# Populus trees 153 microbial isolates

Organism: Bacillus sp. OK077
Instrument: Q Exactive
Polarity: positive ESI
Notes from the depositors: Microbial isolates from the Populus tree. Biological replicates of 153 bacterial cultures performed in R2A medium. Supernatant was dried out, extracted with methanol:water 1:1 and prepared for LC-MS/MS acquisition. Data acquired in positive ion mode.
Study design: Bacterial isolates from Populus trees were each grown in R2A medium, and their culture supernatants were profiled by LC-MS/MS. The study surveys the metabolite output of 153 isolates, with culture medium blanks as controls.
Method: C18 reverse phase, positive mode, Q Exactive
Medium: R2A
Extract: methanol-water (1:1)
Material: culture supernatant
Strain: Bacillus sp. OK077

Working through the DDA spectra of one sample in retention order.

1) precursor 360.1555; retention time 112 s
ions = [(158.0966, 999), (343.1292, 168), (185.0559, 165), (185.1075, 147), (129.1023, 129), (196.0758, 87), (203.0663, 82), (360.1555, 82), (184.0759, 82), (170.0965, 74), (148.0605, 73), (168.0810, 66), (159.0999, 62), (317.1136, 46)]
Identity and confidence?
Likely formula C18H21N3O5 ([M+H]+, ion C18H22N3O5+). (p = 0.99).
Ranked candidates for C18H21N3O5 [M+H]+: 14% CC1NC(C(=O)NC(CCC(=O)O)C(=O)O)Cc2c1[nH]c1ccccc21 (in silico); 86% not listed
Peak formulas, by exact mass: 360.1555: C18H22N3O5+ (precursor); 343.1292: C18H19N2O5+ (NH3 lost); 317.1136: C16H17N2O5+ (C2H5N lost); 203.0663: C7H11N2O5+; 196.0758: C13H10NO+; 185.1075: C12H13N2+; 185.0559: C7H9N2O4+; 184.0759: C12H10NO+; 170.0965: C12H12N+; 168.0810: C12H10N+; 158.0966: C11H12N+; 148.0605: C5H10NO4+

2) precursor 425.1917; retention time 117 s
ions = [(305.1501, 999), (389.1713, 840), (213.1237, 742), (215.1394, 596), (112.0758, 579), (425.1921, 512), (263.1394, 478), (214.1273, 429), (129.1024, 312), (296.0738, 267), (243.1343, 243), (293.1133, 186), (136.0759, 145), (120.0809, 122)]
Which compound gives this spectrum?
Likely formula C20H28N2O8 ([M+H]+, ion C20H29N2O8+). Likely class: Carboxylic acids and derivatives. (p = 0.96).
Peak formulas, by exact mass: 425.1921: C20H29N2O8+ (precursor); 389.1713: C20H25N2O6+ (2 H2O lost); 305.1501: C16H21N2O4+; 293.1133: C14H17N2O5+; 263.1394: C14H19N2O3+; 243.1343: C11H19N2O4+; 215.1394: C10H19N2O3+; 213.1237: C10H17N2O3+; 136.0759: C8H10NO+; 112.0758: C6H10NO+

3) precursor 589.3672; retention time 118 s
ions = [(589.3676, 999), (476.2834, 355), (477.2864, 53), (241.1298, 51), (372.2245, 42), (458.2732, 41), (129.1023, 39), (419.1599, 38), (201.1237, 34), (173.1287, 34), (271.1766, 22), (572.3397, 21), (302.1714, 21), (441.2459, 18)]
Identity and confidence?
Likely formula C25H48N8O8 ([M+H]+, ion C25H49N8O8+). (p = 0.97).
Peak formulas, by exact mass: 589.3676: C25H49N8O8+ (precursor); 572.3397: C25H46N7O8+ (NH3 lost); 476.2834: C19H38N7O7+; 458.2732: C19H36N7O6+; 441.2459: C19H33N6O6+; 372.2245: C16H30N5O5+; 271.1766: C12H23N4O3+; 241.1298: C10H17N4O3+; 201.1237: C9H17N2O3+; 173.1287: C8H17N2O2+

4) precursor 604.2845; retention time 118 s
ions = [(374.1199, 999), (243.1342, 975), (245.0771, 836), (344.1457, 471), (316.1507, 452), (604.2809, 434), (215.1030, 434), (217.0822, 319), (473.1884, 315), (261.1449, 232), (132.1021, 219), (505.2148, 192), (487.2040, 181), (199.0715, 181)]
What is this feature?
Likely formula C25H41N5O12 ([M+H]+, ion C25H42N5O12+). Likely class: Carboxylic acids and derivatives. (p = 1.00).
Peak formulas, by exact mass: 604.2809: C25H42N5O12+ (precursor); 505.2148: C20H33N4O11+ (C5H9NO lost); 487.2040: C20H31N4O10+; 473.1884: C19H29N4O10+; 374.1199: C14H20N3O9+; 344.1457: C14H22N3O7+; 316.1507: C13H22N3O6+; 261.1449: C11H21N2O5+; 245.0771: C9H13N2O6+; 243.1342: C11H19N2O4+; 217.0822: C8H13N2O5+; 215.1030: C9H15N2O4+; 199.0715: C8H11N2O4+; 132.1021: C6H14NO2+

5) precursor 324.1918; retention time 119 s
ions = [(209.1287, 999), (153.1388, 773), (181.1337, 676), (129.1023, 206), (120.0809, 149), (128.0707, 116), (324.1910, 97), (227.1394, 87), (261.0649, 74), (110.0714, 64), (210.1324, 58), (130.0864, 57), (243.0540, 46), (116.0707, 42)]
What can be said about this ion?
Likely formula C16H25N3O4 ([M+H]+, ion C16H26N3O4+). Likely class: Carboxylic acids and derivatives. (p = 0.96).
Peak formulas, by exact mass: 324.1910: C16H26N3O4+ (precursor); 227.1394: C11H19N2O3+ (C5H7NO lost); 209.1287: C11H17N2O2+; 181.1337: C10H17N2O+; 153.1388: C9H17N2+; 130.0864: C6H12NO2+; 128.0707: C6H10NO2+; 116.0707: C5H10NO2+; 110.0714: C5H8N3+

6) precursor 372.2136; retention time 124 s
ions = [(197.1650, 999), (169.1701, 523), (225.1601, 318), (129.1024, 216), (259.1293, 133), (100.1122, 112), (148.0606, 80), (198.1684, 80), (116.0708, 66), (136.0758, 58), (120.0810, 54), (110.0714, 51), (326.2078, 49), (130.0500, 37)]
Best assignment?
Likely formula C17H29N3O6 ([M+H]+, ion C17H30N3O6+). (p = 0.94).
Peak formulas, by exact mass: 326.2078: C16H28N3O4+ (CH2O2 lost); 259.1293: C11H19N2O5+; 225.1601: C12H21N2O2+; 197.1650: C11H21N2O+; 169.1701: C10H21N2+; 148.0606: C5H10NO4+; 136.0758: C8H10NO+; 116.0708: C5H10NO2+; 110.0714: C5H8N3+; 100.1122: C6H14N+

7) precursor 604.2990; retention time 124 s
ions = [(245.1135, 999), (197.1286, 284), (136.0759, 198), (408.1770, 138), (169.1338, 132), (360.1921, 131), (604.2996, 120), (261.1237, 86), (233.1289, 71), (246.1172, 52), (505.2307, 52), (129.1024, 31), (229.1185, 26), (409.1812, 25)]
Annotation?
Likely formula C29H41N5O9 ([M+H]+, ion C29H42N5O9+). (p = 1.00).
Ranked candidates for C29H41N5O9 [M+H]+: 22% CC(C)C(N)C(=O)N1CCCC1C(=O)NC(Cc1ccc(O)cc1)C(=O)N1CCCC1C(=O)NC(CCC(=O)O)C(=O)O (in silico); 78% not listed
Peak formulas, by exact mass: 604.2996: C29H42N5O9+ (precursor); 505.2307: C24H33N4O8+ (C5H9NO lost); 408.1770: C19H26N3O7+; 360.1921: C19H26N3O4+; 261.1237: C14H17N2O3+; 245.1135: C10H17N2O5+; 233.1289: C13H17N2O2+; 197.1286: C10H17N2O2+; 169.1338: C9H17N2O+; 136.0759: C8H10NO+

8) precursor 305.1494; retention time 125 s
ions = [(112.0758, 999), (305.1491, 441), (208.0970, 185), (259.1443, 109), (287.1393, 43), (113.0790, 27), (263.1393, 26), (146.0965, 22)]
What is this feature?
Ion formula C16H21N2O4+; adduct and structure open. Likely class: Carboxylic acids and derivatives. (p = 0.98).
Peak formulas, by exact mass: 305.1491: C16H21N2O4+ (precursor); 287.1393: C16H19N2O3+ (H2O lost); 259.1443: C15H19N2O2+ (CH2O2 lost); 208.0970: C11H14NO3+ (C5H7NO lost); 112.0758: C6H10NO+

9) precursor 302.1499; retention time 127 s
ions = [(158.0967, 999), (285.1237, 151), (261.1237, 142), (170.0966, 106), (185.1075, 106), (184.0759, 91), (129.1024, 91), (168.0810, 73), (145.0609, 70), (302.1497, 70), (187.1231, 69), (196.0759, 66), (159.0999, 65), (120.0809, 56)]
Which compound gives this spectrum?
Likely formula C16H19N3O3 ([M+H]+, ion C16H20N3O3+). (p = 1.00).
Ranked candidates for C16H19N3O3 [M+H]+: 16% CC(NC(=O)C1Cc2c([nH]c3ccccc23)C(C)N1)C(=O)O (in silico); 84% not listed
Peak formulas, by exact mass: 302.1497: C16H20N3O3+ (precursor); 285.1237: C16H17N2O3+ (NH3 lost); 261.1237: C14H17N2O3+ (C2H3N lost); 196.0759: C13H10NO+; 187.1231: C12H15N2+; 185.1075: C12H13N2+; 184.0759: C12H10NO+; 170.0966: C12H12N+; 168.0810: C12H10N+; 158.0967: C11H12N+; 145.0609: C5H9N2O3+

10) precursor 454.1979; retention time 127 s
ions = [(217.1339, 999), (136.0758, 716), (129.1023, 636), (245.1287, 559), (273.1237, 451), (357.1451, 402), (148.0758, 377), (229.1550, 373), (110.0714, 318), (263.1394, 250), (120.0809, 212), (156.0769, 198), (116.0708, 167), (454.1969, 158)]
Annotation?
Likely formula C24H27N3O6 ([M+H]+, ion C24H28N3O6+). Likely class: Carboxylic acids and derivatives. (p = 0.93).
Peak formulas, by exact mass: 454.1969: C24H28N3O6+ (precursor); 357.1451: C19H21N2O5+ (C5H7NO lost); 273.1237: C15H17N2O3+; 263.1394: C14H19N2O3+; 245.1287: C14H17N2O2+; 229.1550: C11H21N2O3+; 217.1339: C13H17N2O+; 156.0769: C6H10N3O2+; 148.0758: C9H10NO+; 136.0758: C8H10NO+; 116.0708: C5H10NO2+; 110.0714: C5H8N3+

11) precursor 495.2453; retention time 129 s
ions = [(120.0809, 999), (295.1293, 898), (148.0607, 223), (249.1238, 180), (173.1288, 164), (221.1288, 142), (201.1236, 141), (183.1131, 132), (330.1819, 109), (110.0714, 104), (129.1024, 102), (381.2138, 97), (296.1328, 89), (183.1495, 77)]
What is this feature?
Likely formula C23H34N4O8 ([M+H]+, ion C23H35N4O8+). Likely class: Polypeptides. (p = 1.00).
Peak formulas, by exact mass: 381.2138: C18H29N4O5+; 330.1819: C18H24N3O3+; 295.1293: C14H19N2O5+; 249.1238: C13H17N2O3+; 221.1288: C12H17N2O2+; 201.1236: C9H17N2O3+; 183.1495: C10H19N2O+; 183.1131: C9H15N2O2+; 173.1288: C8H17N2O2+; 148.0607: C5H10NO4+; 110.0714: C5H8N3+

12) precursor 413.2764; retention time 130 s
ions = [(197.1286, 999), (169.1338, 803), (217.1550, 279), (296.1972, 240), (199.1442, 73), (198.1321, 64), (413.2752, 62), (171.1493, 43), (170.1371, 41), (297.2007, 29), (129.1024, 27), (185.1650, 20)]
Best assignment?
Likely formula C20H36N4O5 ([M+H]+, ion C20H37N4O5+). Likely class: Polypeptides. (p = 1.00).
Ranked candidates for C20H36N4O5 [M+H]+: 19% CC(C)C(NC(=O)C(NC(=O)C(NC(=O)C1CCCN1)C(C)C)C(C)C)C(=O)O (in silico); 81% not listed
Peak formulas, by exact mass: 413.2752: C20H37N4O5+ (precursor); 296.1972: C15H26N3O3+; 217.1550: C10H21N2O3+; 199.1442: C10H19N2O2+; 197.1286: C10H17N2O2+; 171.1493: C9H19N2O+; 169.1338: C9H17N2O+

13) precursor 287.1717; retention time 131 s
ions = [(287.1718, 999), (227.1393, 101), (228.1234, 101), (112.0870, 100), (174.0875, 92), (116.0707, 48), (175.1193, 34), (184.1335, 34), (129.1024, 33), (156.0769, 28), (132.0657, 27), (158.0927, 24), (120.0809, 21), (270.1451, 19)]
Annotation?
Likely formula C12H22N4O4 ([M+H]+, ion C12H23N4O4+). Likely class: Carboxylic acids and derivatives. (p = 0.97).
Peak formulas, by exact mass: 287.1718: C12H23N4O4+ (precursor); 270.1451: C12H20N3O4+ (NH3 lost); 228.1234: C11H18NO4+ (CH5N3 lost); 227.1393: C11H19N2O3+ (CH4N2O lost); 184.1335: C10H18NO2+; 175.1193: C6H15N4O2+; 174.0875: C6H12N3O3+; 158.0927: C6H12N3O2+; 156.0769: C6H10N3O2+; 132.0657: C5H10NO3+; 116.0707: C5H10NO2+; 112.0870: C5H10N3+

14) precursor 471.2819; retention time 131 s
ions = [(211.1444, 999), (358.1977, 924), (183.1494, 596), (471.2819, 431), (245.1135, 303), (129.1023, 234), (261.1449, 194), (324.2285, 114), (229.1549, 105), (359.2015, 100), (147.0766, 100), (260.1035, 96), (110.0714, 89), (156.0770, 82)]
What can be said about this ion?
Likely formula C22H38N4O7 ([M+H]+, ion C22H39N4O7+). Likely class: Polypeptides. (p = 0.96).
Peak formulas, by exact mass: 471.2819: C22H39N4O7+ (precursor); 358.1977: C16H28N3O6+; 324.2285: C17H30N3O3+; 261.1449: C11H21N2O5+; 245.1135: C10H17N2O5+; 229.1549: C11H21N2O3+; 211.1444: C11H19N2O2+; 183.1494: C10H19N2O+; 156.0770: C6H10N3O2+; 147.0766: C5H11N2O3+; 110.0714: C5H8N3+

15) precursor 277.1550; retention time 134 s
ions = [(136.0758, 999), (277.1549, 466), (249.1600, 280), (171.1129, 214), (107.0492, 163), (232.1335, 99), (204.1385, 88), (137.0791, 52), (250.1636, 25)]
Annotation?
Ion formula C15H21N2O3+; adduct and structure open. Likely class: Carboxylic acids and derivatives. (p = 1.00).
Peak formulas, by exact mass: 277.1549: C15H21N2O3+ (precursor); 249.1600: C14H21N2O2+ (CO lost); 232.1335: C14H18NO2+ (CH3NO lost); 204.1385: C13H18NO+ (C2H3NO2 lost); 171.1129: C8H15N2O2+; 136.0758: C8H10NO+; 107.0492: C7H7O+

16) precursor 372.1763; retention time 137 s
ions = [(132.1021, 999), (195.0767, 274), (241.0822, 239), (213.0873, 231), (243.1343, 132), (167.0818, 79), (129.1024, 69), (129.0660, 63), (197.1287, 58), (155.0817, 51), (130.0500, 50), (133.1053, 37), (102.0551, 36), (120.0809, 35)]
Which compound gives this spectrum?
Likely formula C16H25N3O7 ([M+H]+, ion C16H26N3O7+). (p = 0.73).
Ranked candidates: 5% Glu-Glu-Ile, CCC(C)C(NC(=O)C(CCC(=O)O)NC(=O)C(N)CCC(=O)O)C(=O)O as [M+H-H2O]+; 4% Glu-Glu-Leu, CC(C)CC(NC(=O)C(CCC(=O)O)NC(=O)C(N)CCC(=O)O)C(=O)O as [M+H-H2O]+; 4% CCC(C)C(NC(=O)C(CCC(=O)O)NC(=O)C1CCC(=O)N1)C(=O)O as [M+H]+ (in silico); 87% not listed
Peak formulas, by exact mass: 243.1343: C11H19N2O4+; 241.0822: C10H13N2O5+; 213.0873: C9H13N2O4+; 197.1287: C10H17N2O2+; 195.0767: C9H11N2O3+; 167.0818: C8H11N2O2+; 155.0817: C7H11N2O2+; 132.1021: C6H14NO2+; 130.0500: C5H8NO3+; 129.0660: C5H9N2O2+

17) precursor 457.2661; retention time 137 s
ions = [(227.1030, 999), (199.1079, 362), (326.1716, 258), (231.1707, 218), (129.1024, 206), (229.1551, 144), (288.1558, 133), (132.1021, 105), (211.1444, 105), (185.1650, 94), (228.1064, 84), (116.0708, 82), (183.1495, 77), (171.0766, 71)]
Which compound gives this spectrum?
Likely formula C21H36N4O7 ([M+H]+, ion C21H37N4O7+). (p = 0.96).
Peak formulas, by exact mass: 326.1716: C15H24N3O5+; 288.1558: C12H22N3O5+; 231.1707: C11H23N2O3+; 229.1551: C11H21N2O3+; 227.1030: C10H15N2O4+; 211.1444: C11H19N2O2+; 199.1079: C9H15N2O3+; 185.1650: C10H21N2O+; 183.1495: C10H19N2O+; 171.0766: C7H11N2O3+; 132.1021: C6H14NO2+; 116.0708: C5H10NO2+

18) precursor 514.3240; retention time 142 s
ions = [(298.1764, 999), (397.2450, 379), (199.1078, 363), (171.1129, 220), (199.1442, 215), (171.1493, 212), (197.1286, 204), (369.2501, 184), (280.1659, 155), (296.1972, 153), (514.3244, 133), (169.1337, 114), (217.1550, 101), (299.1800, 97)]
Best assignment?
Likely formula C24H43N5O7 ([M+H]+, ion C24H44N5O7+). Likely class: Polypeptides. (p = 1.00).
Ranked candidates for C24H43N5O7 [M+H]+: 11% CC(C)C(NC(=O)C(NC(=O)C(NC(=O)C1CCCN1C(=O)C(N)C(C)O)C(C)C)C(C)C)C(=O)O (in silico); 89% not listed
Peak formulas, by exact mass: 514.3244: C24H44N5O7+ (precursor); 397.2450: C19H33N4O5+; 369.2501: C18H33N4O4+; 298.1764: C14H24N3O4+; 296.1972: C15H26N3O3+; 280.1659: C14H22N3O3+; 217.1550: C10H21N2O3+; 199.1442: C10H19N2O2+; 199.1078: C9H15N2O3+; 197.1286: C10H17N2O2+; 171.1493: C9H19N2O+; 171.1129: C8H15N2O2+; 169.1337: C9H17N2O+

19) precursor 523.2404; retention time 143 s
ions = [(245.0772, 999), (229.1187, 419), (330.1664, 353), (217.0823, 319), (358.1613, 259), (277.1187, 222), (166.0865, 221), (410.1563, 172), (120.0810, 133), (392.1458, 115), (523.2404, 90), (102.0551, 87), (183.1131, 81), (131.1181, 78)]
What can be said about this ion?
Likely formula C24H34N4O9 ([M+H]+, ion C24H35N4O9+). (p = 1.00).
Peak formulas, by exact mass: 523.2404: C24H35N4O9+ (precursor); 410.1563: C18H24N3O8+; 392.1458: C18H22N3O7+; 358.1613: C15H24N3O7+; 330.1664: C14H24N3O6+; 277.1187: C14H17N2O4+; 245.0772: C9H13N2O6+; 229.1187: C10H17N2O4+; 217.0823: C8H13N2O5+; 183.1131: C9H15N2O2+; 166.0865: C9H12NO2+; 131.1181: C6H15N2O+; 102.0551: C4H8NO2+

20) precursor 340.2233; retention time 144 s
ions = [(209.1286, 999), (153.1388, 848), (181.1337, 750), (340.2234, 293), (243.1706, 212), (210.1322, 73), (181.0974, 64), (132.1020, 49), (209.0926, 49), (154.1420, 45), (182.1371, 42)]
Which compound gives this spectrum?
Likely formula C17H29N3O4 ([M+H]+, ion C17H30N3O4+). (p = 0.98).
Peak formulas, by exact mass: 340.2234: C17H30N3O4+ (precursor); 243.1706: C12H23N2O3+ (C5H7NO lost); 209.1286: C11H17N2O2+; 209.0926: C10H13N2O3+; 181.1337: C10H17N2O+; 181.0974: C9H13N2O2+; 153.1388: C9H17N2+; 132.1020: C6H14NO2+

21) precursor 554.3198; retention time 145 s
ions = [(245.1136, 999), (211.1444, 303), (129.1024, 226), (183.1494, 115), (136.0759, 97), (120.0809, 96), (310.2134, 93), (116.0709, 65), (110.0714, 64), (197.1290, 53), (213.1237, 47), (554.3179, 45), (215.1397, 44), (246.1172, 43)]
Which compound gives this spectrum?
Likely formula C26H43N5O8 ([M+H]+, ion C26H44N5O8+). (p = 0.92).
Ranked candidates for C26H43N5O8 [M+H]+: 9% CC(C)CC(N)C(=O)N1CCCC1C(=O)NC(C(=O)N1CCCC1C(=O)NC(CCC(=O)O)C(=O)O)C(C)C (in silico); 3% CCC(C)C(N)C(=O)N1CCCC1C(=O)NC(C(=O)N1CCCC1C(=O)NC(CCC(=O)O)C(=O)O)C(C)C (in silico); 88% not listed
Peak formulas, by exact mass: 554.3179: C26H44N5O8+ (precursor); 310.2134: C16H28N3O3+; 245.1136: C10H17N2O5+; 215.1397: C10H19N2O3+; 213.1237: C10H17N2O3+; 211.1444: C11H19N2O2+; 197.1290: C10H17N2O2+; 183.1494: C10H19N2O+; 136.0759: C8H10NO+; 116.0709: C5H10NO2+; 110.0714: C5H8N3+

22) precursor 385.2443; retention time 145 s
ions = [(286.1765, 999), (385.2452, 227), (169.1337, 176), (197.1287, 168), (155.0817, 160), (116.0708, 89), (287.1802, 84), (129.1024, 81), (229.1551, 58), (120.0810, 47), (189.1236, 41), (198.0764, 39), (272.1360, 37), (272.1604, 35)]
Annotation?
Likely formula C18H32N4O5 ([M+H]+, ion C18H33N4O5+). Likely class: Polypeptides. (p = 0.99).
Peak formulas, by exact mass: 385.2452: C18H33N4O5+ (precursor); 286.1765: C13H24N3O4+ (C5H9NO lost); 229.1551: C11H21N2O3+; 197.1287: C10H17N2O2+; 189.1236: C8H17N2O3+; 169.1337: C9H17N2O+; 155.0817: C7H11N2O2+; 116.0708: C5H10NO2+

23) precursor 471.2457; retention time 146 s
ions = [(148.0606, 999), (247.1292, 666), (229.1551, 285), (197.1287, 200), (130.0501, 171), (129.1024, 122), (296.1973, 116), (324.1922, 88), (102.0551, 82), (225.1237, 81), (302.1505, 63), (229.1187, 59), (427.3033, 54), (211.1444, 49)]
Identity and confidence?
Likely formula C21H34N4O8 ([M+H]+, ion C21H35N4O8+). Likely class: Polypeptides. (p = 0.96).
Peak formulas, by exact mass: 324.1922: C16H26N3O4+; 296.1973: C15H26N3O3+; 247.1292: C10H19N2O5+; 229.1551: C11H21N2O3+; 229.1187: C10H17N2O4+; 225.1237: C11H17N2O3+; 211.1444: C11H19N2O2+; 197.1287: C10H17N2O2+; 148.0606: C5H10NO4+; 130.0501: C5H8NO3+; 102.0551: C4H8NO2+

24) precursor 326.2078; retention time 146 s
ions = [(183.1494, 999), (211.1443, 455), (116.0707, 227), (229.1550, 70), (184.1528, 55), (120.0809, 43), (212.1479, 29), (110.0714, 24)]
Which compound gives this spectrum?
Likely formula C16H27N3O4 ([M+H]+, ion C16H28N3O4+). (p = 0.99).
Ranked candidates for C16H27N3O4 [M+H]+: 47% Pro-Ile-Pro, CCC(C)C(NC(=O)C1CCCN1)C(=O)N1CCCC1C(=O)O; 14% Pro-Leu-Pro, CC(C)CC(NC(=O)C1CCCN1)C(=O)N1CCCC1C(=O)O; 39% not listed
Peak formulas, by exact mass: 229.1550: C11H21N2O3+ (C5H7NO lost); 211.1443: C11H19N2O2+; 183.1494: C10H19N2O+; 116.0707: C5H10NO2+

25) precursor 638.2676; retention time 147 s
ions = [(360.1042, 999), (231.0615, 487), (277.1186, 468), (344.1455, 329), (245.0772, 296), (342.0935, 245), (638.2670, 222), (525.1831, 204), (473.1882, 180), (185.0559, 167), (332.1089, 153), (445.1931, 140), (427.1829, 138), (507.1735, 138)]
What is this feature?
Likely formula C28H39N5O12 ([M+H]+, ion C28H40N5O12+). Likely class: Carboxylic acids and derivatives. (p = 1.00).
Peak formulas, by exact mass: 638.2670: C28H40N5O12+ (precursor); 525.1831: C22H29N4O11+; 507.1735: C22H27N4O10+; 473.1882: C19H29N4O10+; 445.1931: C18H29N4O9+; 360.1042: C13H18N3O9+; 344.1455: C14H22N3O7+; 342.0935: C13H16N3O8+; 332.1089: C12H18N3O8+; 277.1186: C14H17N2O4+; 245.0772: C9H13N2O6+; 231.0615: C8H11N2O6+; 185.0559: C7H9N2O4+

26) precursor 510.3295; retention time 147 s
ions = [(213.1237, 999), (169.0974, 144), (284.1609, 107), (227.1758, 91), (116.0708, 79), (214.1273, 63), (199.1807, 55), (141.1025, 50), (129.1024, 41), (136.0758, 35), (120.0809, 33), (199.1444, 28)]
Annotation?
Likely formula C25H43N5O6 ([M+H]+, ion C25H44N5O6+). Likely class: Polypeptides. (p = 0.96).
Peak formulas, by exact mass: 284.1609: C13H22N3O4+; 227.1758: C12H23N2O2+; 213.1237: C10H17N2O3+; 199.1807: C11H23N2O+; 169.0974: C8H13N2O2+; 141.1025: C7H13N2O+; 116.0708: C5H10NO2+

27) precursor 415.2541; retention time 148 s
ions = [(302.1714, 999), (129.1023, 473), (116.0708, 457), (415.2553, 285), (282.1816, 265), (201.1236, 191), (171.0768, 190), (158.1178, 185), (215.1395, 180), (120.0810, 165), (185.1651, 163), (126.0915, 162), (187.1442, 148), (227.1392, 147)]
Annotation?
Likely formula C19H34N4O6 ([M+H]+, ion C19H35N4O6+). (p = 0.98).
Peak formulas, by exact mass: 415.2553: C19H35N4O6+ (precursor); 302.1714: C13H24N3O5+; 282.1816: C14H24N3O3+; 227.1392: C11H19N2O3+; 215.1395: C10H19N2O3+; 201.1236: C9H17N2O3+; 187.1442: C9H19N2O2+; 185.1651: C10H21N2O+; 171.0768: C7H11N2O3+; 158.1178: C8H16NO2+; 126.0915: C7H12NO+; 116.0708: C5H10NO2+

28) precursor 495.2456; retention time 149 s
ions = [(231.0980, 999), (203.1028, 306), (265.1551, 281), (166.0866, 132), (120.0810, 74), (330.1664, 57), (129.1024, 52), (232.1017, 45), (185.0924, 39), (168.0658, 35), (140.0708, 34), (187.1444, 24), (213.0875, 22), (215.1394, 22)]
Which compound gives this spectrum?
Likely formula C23H34N4O8 ([M+H]+, ion C23H35N4O8+). (p = 1.00).
Ranked candidates for C23H34N4O8 [M+H]+: 17% CC(C)C(NC(=O)C(CCC(=O)O)NC(=O)C(N)C(C)O)C(=O)NC(Cc1ccccc1)C(=O)O (in silico); 83% not listed
Peak formulas, by exact mass: 330.1664: C14H24N3O6+; 265.1551: C14H21N2O3+; 231.0980: C9H15N2O5+; 203.1028: C8H15N2O4+; 166.0866: C9H12NO2+

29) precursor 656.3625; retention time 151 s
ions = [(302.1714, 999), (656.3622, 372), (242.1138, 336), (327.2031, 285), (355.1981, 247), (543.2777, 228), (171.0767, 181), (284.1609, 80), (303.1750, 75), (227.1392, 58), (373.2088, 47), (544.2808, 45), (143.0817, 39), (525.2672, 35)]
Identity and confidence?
No annotation.

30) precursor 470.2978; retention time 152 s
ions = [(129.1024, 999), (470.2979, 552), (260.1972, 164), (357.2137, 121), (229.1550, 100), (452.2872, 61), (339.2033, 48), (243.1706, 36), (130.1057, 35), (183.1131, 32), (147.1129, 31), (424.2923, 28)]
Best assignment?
Ion formula C22H40N5O6+; adduct and structure open. (p = 0.91).
Peak formulas, by exact mass: 470.2979: C22H40N5O6+ (precursor); 452.2872: C22H38N5O5+ (H2O lost); 357.2137: C16H29N4O5+; 339.2033: C16H27N4O4+; 260.1972: C12H26N3O3+; 229.1550: C11H21N2O3+

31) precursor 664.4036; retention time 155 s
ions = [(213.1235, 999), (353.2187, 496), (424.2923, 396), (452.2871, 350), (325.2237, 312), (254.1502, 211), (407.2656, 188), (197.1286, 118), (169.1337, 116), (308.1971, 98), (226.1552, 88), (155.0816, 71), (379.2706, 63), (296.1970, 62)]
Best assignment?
Likely formula C32H53N7O8 ([M+H]+, ion C32H54N7O8+). Likely class: Polypeptides. (p = 0.97).
Peak formulas, by exact mass: 452.2871: C22H38N5O5+; 308.1971: C16H26N3O3+; 296.1970: C15H26N3O3+; 254.1502: C12H20N3O3+; 226.1552: C11H20N3O2+; 213.1235: C10H17N2O3+; 197.1286: C10H17N2O2+; 169.1337: C9H17N2O+; 155.0816: C7H11N2O2+

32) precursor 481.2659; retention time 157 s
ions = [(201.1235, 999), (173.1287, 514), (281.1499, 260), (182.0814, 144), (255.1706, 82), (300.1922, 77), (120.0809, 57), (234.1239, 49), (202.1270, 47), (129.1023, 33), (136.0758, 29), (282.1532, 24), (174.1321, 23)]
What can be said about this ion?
Likely formula C23H36N4O7 ([M+H]+, ion C23H37N4O7+). (p = 1.00).
Ranked candidates for C23H36N4O7 [M+H]+: 6% CCC(C)C(NC(=O)C(N)CO)C(=O)NC(C(=O)NC(Cc1ccc(O)cc1)C(=O)O)C(C)C (in silico); 4% CC(C)CC(NC(=O)C(N)CO)C(=O)NC(C(=O)NC(Cc1ccc(O)cc1)C(=O)O)C(C)C (in silico); 90% not listed
Peak formulas, by exact mass: 300.1922: C14H26N3O4+; 281.1499: C14H21N2O4+; 255.1706: C13H23N2O3+; 234.1239: C12H16N3O2+; 201.1235: C9H17N2O3+; 182.0814: C9H12NO3+; 173.1287: C8H17N2O2+

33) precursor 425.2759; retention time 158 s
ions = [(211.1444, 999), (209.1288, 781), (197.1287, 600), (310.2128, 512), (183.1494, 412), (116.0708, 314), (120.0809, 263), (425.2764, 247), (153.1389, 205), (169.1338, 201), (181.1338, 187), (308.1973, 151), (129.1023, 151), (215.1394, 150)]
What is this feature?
Likely formula C21H36N4O5 ([M+H]+, ion C21H37N4O5+). (p = 1.00).
Peak formulas, by exact mass: 425.2764: C21H37N4O5+ (precursor); 310.2128: C16H28N3O3+; 308.1973: C16H26N3O3+; 215.1394: C10H19N2O3+; 211.1444: C11H19N2O2+; 209.1288: C11H17N2O2+; 197.1287: C10H17N2O2+; 183.1494: C10H19N2O+; 181.1338: C10H17N2O+; 169.1338: C9H17N2O+; 153.1389: C9H17N2+; 116.0708: C5H10NO2+
